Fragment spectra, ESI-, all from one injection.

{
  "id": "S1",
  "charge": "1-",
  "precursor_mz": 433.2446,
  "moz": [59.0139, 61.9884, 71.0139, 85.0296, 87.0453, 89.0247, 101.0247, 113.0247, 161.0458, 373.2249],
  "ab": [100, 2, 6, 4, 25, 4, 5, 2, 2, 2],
  "annotation": ["C2H3O2-", "", "C3H3O2-", "", "C4H7O2-", "", "C4H5O3-", "", "", ""]
}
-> The ion is C21H37O9-. Collision energy 27.5.

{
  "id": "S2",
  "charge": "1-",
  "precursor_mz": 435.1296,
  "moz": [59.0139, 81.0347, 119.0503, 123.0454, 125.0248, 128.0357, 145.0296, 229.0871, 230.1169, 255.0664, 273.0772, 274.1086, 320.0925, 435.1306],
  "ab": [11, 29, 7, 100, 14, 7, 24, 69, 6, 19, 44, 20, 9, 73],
  "annotation": ["C2H3O2-", "C5H5O-", "C8H7O-", "C7H7O2-", "C6H5O3-", "", "C9H5O2-", "C14H13O3-", "", "C15H11O4-", "C15H13O5-", "", "", "precursor"]
}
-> Ion C21H23O10-, likely [M-H]- of C21H24O10; structure open. Collision energy 27.5.

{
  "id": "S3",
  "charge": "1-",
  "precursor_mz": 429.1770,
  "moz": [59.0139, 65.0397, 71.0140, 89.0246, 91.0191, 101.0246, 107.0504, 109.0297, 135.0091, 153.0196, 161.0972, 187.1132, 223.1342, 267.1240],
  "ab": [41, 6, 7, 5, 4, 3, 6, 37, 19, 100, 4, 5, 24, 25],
  "annotation": ["C2H3O2-", "C5H5-", "C3H3O2-", "C3H5O3-", "", "", "C7H7O-", "C6H5O2-", "", "C7H5O4-", "", "C13H15O-", "C13H19O3-", "C14H19O5-"]
}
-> Formula C20H30O10 ([M-H]-), rings plus double bonds: 6. No structure assigned. Collision energy 27.5.

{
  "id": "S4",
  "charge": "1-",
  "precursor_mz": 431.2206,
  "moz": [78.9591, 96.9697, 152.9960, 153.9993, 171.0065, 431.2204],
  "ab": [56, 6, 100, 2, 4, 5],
  "annotation": ["O3P-", "H2O4P-", "C3H6O5P-", "", "C3H8O6P-", "precursor"]
}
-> Lipid LPA 18:3 (C21H37O7P, [M-H]-); chains and positions are not fixed. Collision energy 27.5.

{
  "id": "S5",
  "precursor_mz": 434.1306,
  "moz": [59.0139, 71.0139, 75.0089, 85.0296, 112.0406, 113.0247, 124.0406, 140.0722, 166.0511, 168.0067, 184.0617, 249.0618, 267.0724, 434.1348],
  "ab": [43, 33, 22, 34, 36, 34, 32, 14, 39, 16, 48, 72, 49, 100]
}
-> Not annotated. Collision energy 27.5.

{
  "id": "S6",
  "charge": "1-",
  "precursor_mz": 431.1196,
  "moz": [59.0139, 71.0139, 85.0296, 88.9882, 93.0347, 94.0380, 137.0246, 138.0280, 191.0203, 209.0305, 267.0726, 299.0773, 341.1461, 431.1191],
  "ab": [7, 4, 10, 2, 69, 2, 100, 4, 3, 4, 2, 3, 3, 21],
  "annotation": ["C2H3O2-", "C3H3O2-", "C4H5O2-", "", "C6H5O-", "", "C7H5O3-", "", "", "", "", "", "", "precursor"]
}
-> Ion C18H23O12-, likely [M-H]- of C18H24O12; structure open. Collision energy 27.5.
Chance of each structure for C18H24O12 [M-H]-: O=C(OC1OC(COC2OCC(O)C(O)C2O)C(O)C(O)C1O)c1ccc(O)cc1 (in silico) 0.06; O=C(O)c1ccc(OC2OC(COC3OCC(O)(CO)C3O)C(O)C(O)C2O)cc1 0.04; Apiosylglucosyl 4-hydroxybenzoate, O=C(OC1OC(COC2OCC(O)(CO)C2O)C(O)C(O)C1O)c1ccc(O)cc1 0.04; O=C(O)c1ccc(OC2OC(COC3OCC(O)C(O)C3O)C(O)C(O)C2O)cc1 (in silico) 0.03; other 0.83

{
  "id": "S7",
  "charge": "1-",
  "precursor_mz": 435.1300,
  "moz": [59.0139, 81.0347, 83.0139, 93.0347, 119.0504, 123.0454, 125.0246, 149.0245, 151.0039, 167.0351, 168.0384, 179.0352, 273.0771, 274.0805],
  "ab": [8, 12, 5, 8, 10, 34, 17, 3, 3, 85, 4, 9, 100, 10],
  "annotation": ["", "C5H5O-", "C4H3O2-", "C6H5O-", "C8H7O-", "C7H7O2-", "C6H5O3-", "C8H5O3-", "", "C8H7O4-", "", "C9H7O4-", "C15H13O5-", ""]
}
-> Phloridzin, C21H24O10, [M-H]-, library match (level 2). SMILES C1(Oc2cc(O)cc(O)c2C(=O)CCc2ccc(O)cc2)OC(CO)C(O)C(O)C1O A positional isomer or stereoisomer could give the same spectrum. Collision energy 27.5.

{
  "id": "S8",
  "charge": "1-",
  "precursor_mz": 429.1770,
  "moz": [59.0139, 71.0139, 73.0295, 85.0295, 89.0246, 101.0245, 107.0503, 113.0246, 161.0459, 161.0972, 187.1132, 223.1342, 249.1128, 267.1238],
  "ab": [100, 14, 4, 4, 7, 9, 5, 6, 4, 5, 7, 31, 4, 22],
  "annotation": ["C2H3O2-", "C3H3O2-", "C3H5O2-", "C4H5O2-", "C3H5O3-", "C4H5O3-", "", "C5H5O3-", "C6H9O5-", "", "", "", "C14H17O4-", ""]
}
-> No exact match. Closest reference: 12:4+3O fatty acyl hexoside, O=C(O)CC1CCC(=O)C1CC=CCCOC1OC(CO)C(O)C(O)C1O ([M-H]- 387.1661), shifted by +42.0106 (+C2H2O). Ion C20H29O10-, neutral C20H30O10. The link is tentative. Collision energy 27.5.

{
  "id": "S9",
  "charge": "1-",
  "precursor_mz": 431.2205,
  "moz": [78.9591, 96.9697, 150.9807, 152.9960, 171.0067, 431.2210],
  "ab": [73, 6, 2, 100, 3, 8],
  "annotation": ["O3P-", "H2O4P-", "", "C3H6O5P-", "", "precursor"]
}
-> Lipid LPA 18:3 (C21H37O7P, [M-H]-); chains and positions are not fixed. Collision energy 27.5.

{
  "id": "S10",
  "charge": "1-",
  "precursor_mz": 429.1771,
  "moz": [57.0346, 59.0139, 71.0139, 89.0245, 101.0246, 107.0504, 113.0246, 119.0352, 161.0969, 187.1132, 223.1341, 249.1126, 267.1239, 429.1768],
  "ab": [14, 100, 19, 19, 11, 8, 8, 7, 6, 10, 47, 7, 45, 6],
  "annotation": ["C3H5O-", "C2H3O2-", "C3H3O2-", "C3H5O3-", "C4H5O3-", "C7H7O-", "C5H5O3-", "C4H7O4-", "C11H13O-", "C13H15O-", "C13H19O3-", "", "C14H19O5-", "precursor"]
}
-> Ion C20H29O10-, likely [M-H]- of C20H30O10; structure open. Collision energy 27.5.

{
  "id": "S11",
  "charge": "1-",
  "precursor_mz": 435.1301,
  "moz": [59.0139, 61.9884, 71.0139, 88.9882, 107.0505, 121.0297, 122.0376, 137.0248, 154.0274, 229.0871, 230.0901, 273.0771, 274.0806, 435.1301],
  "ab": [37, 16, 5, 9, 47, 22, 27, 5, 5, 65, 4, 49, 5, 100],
  "annotation": ["C2H3O2-", "", "C3H3O2-", "C2HO4-", "C7H7O-", "C7H5O2-", "C7H6O2-•", "C7H5O3-", "", "C14H13O3-", "", "C15H13O5-", "", "precursor"]
}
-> The ion is C21H23O10-. Collision energy 27.5.

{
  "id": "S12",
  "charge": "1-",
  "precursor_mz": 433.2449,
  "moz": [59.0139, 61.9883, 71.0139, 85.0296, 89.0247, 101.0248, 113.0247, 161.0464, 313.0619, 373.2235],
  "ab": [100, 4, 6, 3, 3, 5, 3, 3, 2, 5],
  "annotation": ["C2H3O2-", "", "C3H3O2-", "", "", "C4H5O3-", "", "", "", "C19H33O7- (C2H4O2 lost)"]
}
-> The ion is C21H37O9-. Collision energy 27.5.

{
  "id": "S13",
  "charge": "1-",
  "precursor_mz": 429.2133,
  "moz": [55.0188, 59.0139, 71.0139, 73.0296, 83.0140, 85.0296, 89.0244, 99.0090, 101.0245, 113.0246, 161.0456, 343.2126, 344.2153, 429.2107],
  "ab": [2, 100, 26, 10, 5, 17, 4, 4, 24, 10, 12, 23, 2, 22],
  "annotation": ["", "C2H3O2-", "C3H3O2-", "C3H5O2-", "C4H3O2-", "C4H5O2-", "", "", "C4H5O3-", "C5H5O3-", "C6H9O5-", "C18H31O6- (C3H2O3 lost)", "", "precursor"]
}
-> Ion C21H33O9-, likely [M-H]- of C21H34O9; structure open. Class: Prenol lipids. Collision energy 27.5.

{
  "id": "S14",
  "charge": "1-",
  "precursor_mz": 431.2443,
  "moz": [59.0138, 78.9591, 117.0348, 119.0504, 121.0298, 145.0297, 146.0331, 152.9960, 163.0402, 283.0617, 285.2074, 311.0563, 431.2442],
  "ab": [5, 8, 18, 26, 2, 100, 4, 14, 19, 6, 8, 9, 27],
  "annotation": ["C2H3O2-", "", "C8H5O-", "C8H7O-", "", "C9H5O2-", "", "", "C9H7O3-", "", "C16H29O4-", "", "precursor"]
}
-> Ion C25H35O6-, likely [M-H]- of C25H36O6; structure open. Collision energy 27.5.

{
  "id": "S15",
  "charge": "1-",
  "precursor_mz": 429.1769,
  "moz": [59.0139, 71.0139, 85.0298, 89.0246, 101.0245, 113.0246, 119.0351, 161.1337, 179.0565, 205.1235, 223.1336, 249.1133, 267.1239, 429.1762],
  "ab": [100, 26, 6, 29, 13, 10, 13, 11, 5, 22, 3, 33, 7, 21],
  "annotation": ["C2H3O2-", "C3H3O2-", "C4H5O2-", "C3H5O3-", "C4H5O3-", "C5H5O3-", "C4H7O4-", "", "", "C13H17O2-", "", "C14H17O4-", "", "precursor"]
}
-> Level 3: related to the [M-H]- ion of 12:4+3O fatty acyl hexoside, O=C(O)CC1CCC(=O)C1CC=CCCOC1OC(CO)C(O)C(O)C1O, with +C2H2O (+42.0106 Da). Ion C20H29O10-, neutral C20H30O10. Reads as an acetyl group added. Treat the relationship as a lead only. Collision energy 27.5.

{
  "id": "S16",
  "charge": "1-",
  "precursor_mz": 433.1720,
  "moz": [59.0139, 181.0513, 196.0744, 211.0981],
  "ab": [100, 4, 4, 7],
  "annotation": ["C2H3O2-", "", "", "C11H15O4-"]
}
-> The ion is C19H29O11-. Collision energy 27.5.

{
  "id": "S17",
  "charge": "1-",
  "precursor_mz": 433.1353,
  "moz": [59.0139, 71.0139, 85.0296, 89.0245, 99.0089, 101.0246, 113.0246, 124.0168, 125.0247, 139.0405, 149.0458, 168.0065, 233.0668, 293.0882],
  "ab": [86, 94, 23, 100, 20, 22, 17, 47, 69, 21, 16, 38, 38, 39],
  "annotation": ["C2H3O2-", "C3H3O2-", "C4H5O2-", "C3H5O3-", "C4H3O3-", "C4H5O3-", "C5H5O3-", "C6H4O3-•", "C6H5O3-", "C7H7O3-", "C5H9O5-", "", "C9H13O7-", "C11H17O9-"]
}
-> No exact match. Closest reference: 2-[(3,4,5-trihydroxyoxan-2-yl)oxymethyl]-6-(3,4,5-trimethoxyphenoxy)oxane-3,4,5-triol, COc1cc(OC2OC(COC3OCC(O)C(O)C3O)C(O)C(O)C2O)cc(OC)c1OC ([M-H]- 477.1614), shifted by -44.0262 (-C2H4O). Formula C18H26O12, [M-H]-. The link is tentative. Collision energy 27.5.

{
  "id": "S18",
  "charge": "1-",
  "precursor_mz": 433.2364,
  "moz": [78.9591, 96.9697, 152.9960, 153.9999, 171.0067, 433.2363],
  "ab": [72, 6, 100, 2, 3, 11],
  "annotation": ["O3P-", "H2O4P-", "C3H6O5P-", "", "", "precursor"]
}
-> Ion C21H38O7P-, likely [M-H]- of C21H39O7P; structure open. Collision energy 27.5.

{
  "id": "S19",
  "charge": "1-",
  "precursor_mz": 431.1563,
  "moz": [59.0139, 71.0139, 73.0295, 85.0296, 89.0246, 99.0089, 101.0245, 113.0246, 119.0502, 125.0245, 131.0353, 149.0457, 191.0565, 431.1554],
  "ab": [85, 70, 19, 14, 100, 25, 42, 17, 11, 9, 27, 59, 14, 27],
  "annotation": ["C2H3O2-", "C3H3O2-", "C3H5O2-", "C4H5O2-", "C3H5O3-", "C4H3O3-", "C4H5O3-", "C5H5O3-", "C8H7O-", "C6H5O3-", "C5H7O4-", "C5H9O5-", "C7H11O6-", "precursor"]
}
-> Putatively osmanthuside H (C19H28O11, [M-H]-): OCC1(O)COC(OCC2OC(OCCc3ccc(O)cc3)C(O)C(O)C2O)C1O A positional isomer or stereoisomer could give the same spectrum. Collision energy 27.5.

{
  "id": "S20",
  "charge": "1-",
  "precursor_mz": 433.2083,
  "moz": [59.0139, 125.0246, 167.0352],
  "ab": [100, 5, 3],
  "annotation": ["C2H3O2-", "C6H5O3-", ""]
}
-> The ion is C20H33O10-. Collision energy 27.5.

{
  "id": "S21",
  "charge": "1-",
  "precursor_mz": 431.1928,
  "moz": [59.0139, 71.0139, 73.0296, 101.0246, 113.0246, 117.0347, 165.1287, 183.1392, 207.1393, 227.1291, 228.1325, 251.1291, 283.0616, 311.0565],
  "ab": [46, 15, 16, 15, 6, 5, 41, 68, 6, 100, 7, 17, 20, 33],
  "annotation": ["C2H3O2-", "C3H3O2-", "C3H5O2-", "C4H5O3-", "C5H5O3-", "C8H5O-", "C11H17O-", "C11H19O2-", "C13H19O2-", "C12H19O4-", "", "C14H19O4-", "", ""]
}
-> Ion C20H31O10-, likely [M-H]- of C20H32O10; structure open. Collision energy 27.5.

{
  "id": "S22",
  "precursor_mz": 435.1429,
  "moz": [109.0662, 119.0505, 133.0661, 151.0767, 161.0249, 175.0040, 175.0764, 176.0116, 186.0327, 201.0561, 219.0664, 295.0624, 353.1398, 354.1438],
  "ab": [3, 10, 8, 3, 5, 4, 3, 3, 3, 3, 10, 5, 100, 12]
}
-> Unassigned. Collision energy 27.5.

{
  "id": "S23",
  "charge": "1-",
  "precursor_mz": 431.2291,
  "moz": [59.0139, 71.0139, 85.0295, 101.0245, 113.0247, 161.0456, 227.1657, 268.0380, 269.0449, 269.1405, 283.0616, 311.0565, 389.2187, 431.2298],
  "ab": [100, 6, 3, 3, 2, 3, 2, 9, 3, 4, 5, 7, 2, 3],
  "annotation": ["C2H3O2-", "C3H3O2-", "", "", "", "", "", "", "", "C14H21O5-", "", "", "", "precursor"]
}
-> The ion is C21H35O9-. Collision energy 27.5.

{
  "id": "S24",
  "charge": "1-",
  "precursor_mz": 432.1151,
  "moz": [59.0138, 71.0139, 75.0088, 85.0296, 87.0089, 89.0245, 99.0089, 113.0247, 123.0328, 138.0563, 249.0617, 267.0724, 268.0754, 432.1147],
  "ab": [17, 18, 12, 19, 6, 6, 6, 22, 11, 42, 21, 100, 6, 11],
  "annotation": ["C2H3O2-", "C3H3O2-", "C2H3O3-", "C4H5O2-", "C3H3O3-", "C3H5O3-", "C4H3O3-", "C5H5O3-", "C6H5NO2-•", "C7H8NO2-", "C9H13O8-", "C9H15O9-", "", "precursor"]
}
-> Tentative composition C17H22NO12-. Collision energy 27.5.

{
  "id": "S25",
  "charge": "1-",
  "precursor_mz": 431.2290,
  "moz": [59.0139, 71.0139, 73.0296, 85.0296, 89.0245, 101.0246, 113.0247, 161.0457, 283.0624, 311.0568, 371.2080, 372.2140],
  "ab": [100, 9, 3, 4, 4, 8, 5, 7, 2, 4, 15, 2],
  "annotation": ["C2H3O2-", "C3H3O2-", "C3H5O2-", "C4H5O2-", "C3H5O3-", "C4H5O3-", "C5H5O3-", "C6H9O5-", "", "", "C19H31O7- (C2H4O2 lost)", ""]
}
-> Level 3: related to the [M+HCOO]- ion of 3,5,5-Trimethyl-4-[3-(beta-D-glucopyranosyloxy)butyl]-2-cyclohexene-1-one, CC1=CC(=O)CC(C)(C)C1CCC(C)OC1OC(CO)C(O)C(O)C1O, with +CH2 (+14.0157 Da). Formula C20H34O7, [M+HCOO]-. Reads as one more CH2 (methylated form or homolog). Collision energy 27.5.

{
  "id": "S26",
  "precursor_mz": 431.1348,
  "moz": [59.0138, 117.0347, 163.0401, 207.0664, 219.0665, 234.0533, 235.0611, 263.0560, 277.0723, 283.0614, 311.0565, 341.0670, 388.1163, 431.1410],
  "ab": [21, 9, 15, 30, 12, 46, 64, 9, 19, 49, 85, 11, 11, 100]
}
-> Unknown. Collision energy 27.5.

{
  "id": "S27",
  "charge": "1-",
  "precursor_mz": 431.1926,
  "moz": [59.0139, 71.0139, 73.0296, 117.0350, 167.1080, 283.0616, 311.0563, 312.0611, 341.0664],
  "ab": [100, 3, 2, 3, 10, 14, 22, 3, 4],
  "annotation": ["C2H3O2-", "", "", "", "C10H15O2-", "", "", "", ""]
}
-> The ion is C20H31O10-. Collision energy 27.5.

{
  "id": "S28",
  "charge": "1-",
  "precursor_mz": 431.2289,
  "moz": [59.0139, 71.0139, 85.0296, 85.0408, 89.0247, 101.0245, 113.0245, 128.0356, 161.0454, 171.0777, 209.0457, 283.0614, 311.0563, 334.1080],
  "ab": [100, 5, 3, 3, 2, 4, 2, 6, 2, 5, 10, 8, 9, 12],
  "annotation": ["C2H3O2-", "C3H3O2-", "", "", "", "", "", "", "", "", "C10H9O5-", "", "", ""]
}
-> The ion is C21H35O9-. Collision energy 27.5.

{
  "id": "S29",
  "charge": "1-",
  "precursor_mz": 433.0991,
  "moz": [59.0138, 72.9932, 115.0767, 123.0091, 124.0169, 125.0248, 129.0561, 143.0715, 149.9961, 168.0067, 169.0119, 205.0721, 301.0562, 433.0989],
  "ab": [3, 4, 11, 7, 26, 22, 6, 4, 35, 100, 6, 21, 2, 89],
  "annotation": ["", "C2HO3-", "C6H11O2-", "", "C6H4O3-•", "C6H5O3-", "C6H9O3-", "", "", "C7H4O5-•", "", "C8H13O6-", "", "precursor"]
}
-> Tentative composition C17H21O13-. Collision energy 27.5.

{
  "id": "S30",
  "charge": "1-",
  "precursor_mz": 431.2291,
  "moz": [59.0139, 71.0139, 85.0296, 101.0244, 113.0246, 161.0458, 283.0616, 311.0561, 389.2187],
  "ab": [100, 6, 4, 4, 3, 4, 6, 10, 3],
  "annotation": ["C2H3O2-", "C3H3O2-", "C4H5O2-", "C4H5O3-", "C5H5O3-", "C6H9O5-", "", "", ""]
}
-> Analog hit: a known compound | CC(=O)C=CC1C(C)CC(OC2OC(CO)C(O)C(O)C2O)CC1(C)C | [M+HCOO]- | delta +14.0157 | +CH2. Likely C20H34O7, observed as [M+HCOO]-. Most simply one more CH2 (methylated form or homolog), position undetermined. Treat the relationship as a lead only. Collision energy 27.5.

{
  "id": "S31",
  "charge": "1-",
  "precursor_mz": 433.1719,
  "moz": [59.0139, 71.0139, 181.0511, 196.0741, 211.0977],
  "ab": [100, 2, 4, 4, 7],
  "annotation": ["C2H3O2-", "C3H3O2-", "C9H9O4-", "", "C11H15O4-"]
}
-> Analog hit: 2-[(4-hydroxy-3,5-dimethoxyphenyl)methoxy]-6-(hydroxymethyl)oxane-3,4,5-triol | COc1cc(COC2OC(CO)C(O)C(O)C2O)cc(OC)c1O | [M+CH3COO]- | delta +28.0313 | +C2H4. Likely C17H26O9, observed as [M+CH3COO]-. Treat the relationship as a lead only. Collision energy 27.5.

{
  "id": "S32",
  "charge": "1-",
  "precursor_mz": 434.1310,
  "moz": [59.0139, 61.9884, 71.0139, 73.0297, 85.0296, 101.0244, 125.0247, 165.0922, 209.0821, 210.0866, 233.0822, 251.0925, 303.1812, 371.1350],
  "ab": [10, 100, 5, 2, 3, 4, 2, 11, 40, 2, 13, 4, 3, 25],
  "annotation": ["C2H3O2-", "", "C3H3O2-", "", "", "", "", "C10H13O2-", "C11H13O4-", "", "C13H13O4-", "", "", ""]
}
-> Tentative composition C17H24NO12-. Collision energy 27.5.

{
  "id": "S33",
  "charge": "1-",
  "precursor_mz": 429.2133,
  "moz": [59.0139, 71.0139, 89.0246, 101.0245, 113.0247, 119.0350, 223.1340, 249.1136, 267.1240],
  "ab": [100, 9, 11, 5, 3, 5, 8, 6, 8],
  "annotation": ["C2H3O2-", "C3H3O2-", "C3H5O3-", "C4H5O3-", "", "C4H7O4-", "C13H19O3-", "C14H17O4-", "C14H19O5-"]
}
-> Ion C21H33O9-, likely [M-H]- of C21H34O9; structure open. Collision energy 27.5.

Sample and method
Species named by the depositors: Rhynchosia volubilis
Instrument: Q Exactive
Study: Reference metabolome of Rhynchosia volubilis, several tissues, redundant spectra removed
